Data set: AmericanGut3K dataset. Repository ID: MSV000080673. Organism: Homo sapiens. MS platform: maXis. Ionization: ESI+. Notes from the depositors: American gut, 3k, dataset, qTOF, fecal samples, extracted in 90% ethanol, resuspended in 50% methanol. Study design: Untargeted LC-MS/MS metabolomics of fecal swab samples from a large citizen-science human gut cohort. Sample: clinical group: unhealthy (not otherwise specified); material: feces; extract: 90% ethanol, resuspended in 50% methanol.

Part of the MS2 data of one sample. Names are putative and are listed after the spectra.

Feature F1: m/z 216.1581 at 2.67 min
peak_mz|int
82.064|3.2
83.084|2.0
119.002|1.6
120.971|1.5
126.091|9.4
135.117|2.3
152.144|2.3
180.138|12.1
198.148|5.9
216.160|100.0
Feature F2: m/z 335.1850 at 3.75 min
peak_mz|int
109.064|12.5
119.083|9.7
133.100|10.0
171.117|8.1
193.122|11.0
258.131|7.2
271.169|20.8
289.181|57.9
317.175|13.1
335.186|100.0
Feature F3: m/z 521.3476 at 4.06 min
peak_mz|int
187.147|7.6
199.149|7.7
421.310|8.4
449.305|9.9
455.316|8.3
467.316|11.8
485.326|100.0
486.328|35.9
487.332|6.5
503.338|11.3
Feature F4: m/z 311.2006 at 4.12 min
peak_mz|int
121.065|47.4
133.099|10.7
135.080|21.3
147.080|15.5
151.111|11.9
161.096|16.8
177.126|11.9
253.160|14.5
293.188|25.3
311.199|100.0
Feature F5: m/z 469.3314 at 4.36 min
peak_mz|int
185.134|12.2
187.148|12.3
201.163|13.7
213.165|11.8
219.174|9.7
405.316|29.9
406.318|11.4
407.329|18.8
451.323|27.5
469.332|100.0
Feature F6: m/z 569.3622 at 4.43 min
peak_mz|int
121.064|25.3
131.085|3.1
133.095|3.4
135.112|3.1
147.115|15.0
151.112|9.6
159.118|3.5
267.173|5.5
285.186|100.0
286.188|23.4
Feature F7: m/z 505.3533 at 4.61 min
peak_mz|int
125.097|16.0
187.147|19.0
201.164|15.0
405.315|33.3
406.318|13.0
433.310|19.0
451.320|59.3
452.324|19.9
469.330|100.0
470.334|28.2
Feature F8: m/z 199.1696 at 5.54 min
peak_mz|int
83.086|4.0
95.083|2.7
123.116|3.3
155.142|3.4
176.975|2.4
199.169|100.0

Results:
F1 (216.1581): Composition C11H22NO3+; not identified further.
Peaks: 82.064 = C5H8N+; 126.091 = C7H12NO+ loss of C4H10O2; 135.117 = C10H15+ loss of CH7NO3; 152.144 = C10H18N+ loss of CH2O2 + H2O; 180.138 = C11H18NO+ loss of 2 H2O; 198.148 = C11H20NO2+ loss of H2O; 216.160 = C11H22NO3+ precursor
F2 (335.1850): Likely formula C19H26O5 ([M+H]+, ion C19H27O5+).
Peaks: 109.064 = C7H9O+; 133.100 = C10H13+; 171.117 = C13H15+; 193.122 = C12H17O2+; 271.169 = C18H23O2+ loss of CH2O2 + H2O; 289.181 = C18H25O3+ loss of CH2O2; 317.175 = C19H25O4+ loss of H2O; 335.186 = C19H27O5+ precursor
F3 (521.3476): Composition C30H49O7+; not identified further.
Peaks: 187.147 = C14H19+; 199.149 = C15H19+; 421.310 = C29H41O2+; 449.305 = C30H41O3+ loss of H8O4; 455.316 = C29H43O4+ loss of CH6O3; 467.316 = C30H43O4+ loss of 3 H2O; 485.326 = C30H45O5+ loss of 2 H2O; 503.338 = C30H47O6+ loss of H2O
F4 (311.2006): Composition C21H27O2+; not identified further. May be an in-source fragment.
Peaks: 121.065 = C8H9O+; 135.080 = C9H11O+; 147.080 = C10H11O+; 151.111 = C10H15O+; 161.096 = C11H13O+; 177.126 = C12H17O+; 293.188 = C21H25O+ loss of H2O; 311.199 = C21H27O2+ precursor
F5 (469.3314): Composition C30H45O4+; not identified further. Likely class: Prenol lipids.
Peaks: 187.148 = C14H19+; 201.163 = C15H21+; 219.174 = C15H23O+; 405.316 = C29H41O+ loss of CH2O2 + H2O; 407.329 = C29H43O+ loss of CH2O3; 469.332 = C30H45O4+ precursor
F6 (569.3622): Composition C38H49O4+; not identified further.
Peaks: 121.064 = C8H9O+; 147.115 = C11H15+; 151.112 = C10H15O+; 267.173 = C19H23O+; 285.186 = C19H25O2+
F7 (505.3533): Likely formula C30H48O6 ([M+H]+, ion C30H49O6+).
Peaks: 125.097 = C8H13O+; 187.147 = C14H19+; 201.164 = C15H21+; 405.315 = C29H41O+; 433.310 = C30H41O2+ loss of H8O4; 451.320 = C30H43O3+ loss of 3 H2O; 469.330 = C30H45O4+ loss of 2 H2O
F8 (199.1696): Likely formula C12H22O2 ([M+H]+, ion C12H23O2+).
Structure candidates for C12H22O2 [M+H]+, most likely first: Vinyl decanoate, C=COC(=O)CCCCCCCCC (0.16); Menthyl acetate, CC(=O)OC1CC(C)CCC1C(C)C (0.04); 3-Hexenyl hexanoate, CCC=CCCOC(=O)CCCCC (0.03); something else (0.77)
Peaks: 83.086 = C6H11+; 123.116 = C9H15+ loss of C3H8O2; 155.142 = C10H19O+ loss of C2H4O; 199.169 = C12H23O2+ precursor
